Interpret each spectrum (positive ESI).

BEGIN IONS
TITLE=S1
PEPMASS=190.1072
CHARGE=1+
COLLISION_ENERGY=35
190.107 41 C8H16NO4+ (precursor)
149.024 10
148.944 7
116.071 100 C5H10NO2+ (loss of C3H6O2)
98.061 38 C5H8NO+ (loss of C3H8O3)
98.057 5
63.977 4
END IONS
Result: Ion formula C8H16NO4+; adduct and structure open. Class: Carboxylic acids and derivatives. (p = 1.00). RT 1357 s.

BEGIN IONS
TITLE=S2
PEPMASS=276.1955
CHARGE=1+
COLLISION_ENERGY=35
276.196 37 C17H26NO2+ (precursor)
270.945 3
259.169 5
252.923 4
234.185 100 C15H24NO+ (loss of C2H2O)
233.190 14 C16H25O+ (loss of HNCO)
220.133 7 C13H18NO2+ (loss of C4H8)
217.159 9 C15H21O+ (loss of C2H5NO)
203.107 4
177.127 11 C12H17O+ (loss of C5H9NO)
161.096 12 C11H13O+
57.071 13 C4H9+
END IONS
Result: Ion formula C17H26NO2+; adduct and structure open. (p = 0.93). RT 1358 s.

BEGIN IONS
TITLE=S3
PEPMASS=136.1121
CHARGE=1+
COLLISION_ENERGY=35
136.112 100 C9H14N+ (precursor)
121.089 2 C8H11N+•
117.886 1
109.863 1
END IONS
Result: Ion formula C9H14N+; adduct and structure open. (p = 1.00). RT 1359 s.

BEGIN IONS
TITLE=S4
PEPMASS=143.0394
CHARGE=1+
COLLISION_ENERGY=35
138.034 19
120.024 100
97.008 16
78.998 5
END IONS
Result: No confident match or formula. RT 1363 s.

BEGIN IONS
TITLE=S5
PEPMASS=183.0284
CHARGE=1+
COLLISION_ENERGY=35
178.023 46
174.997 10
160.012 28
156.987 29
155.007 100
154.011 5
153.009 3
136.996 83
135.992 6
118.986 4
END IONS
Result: No annotation. RT 1363 s.

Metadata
MS platform: Q Exactive
Preparation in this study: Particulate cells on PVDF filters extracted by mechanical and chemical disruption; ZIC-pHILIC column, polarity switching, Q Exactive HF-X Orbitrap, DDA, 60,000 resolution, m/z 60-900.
Run type: standard
Method: HILIC positive mode DDA
Material: standard mix of compounds in water
This injection: chromatography: HILIC; SeQuant ZIC- pHILIC (150 x 2.1mm,5um); sample source: Standards
Data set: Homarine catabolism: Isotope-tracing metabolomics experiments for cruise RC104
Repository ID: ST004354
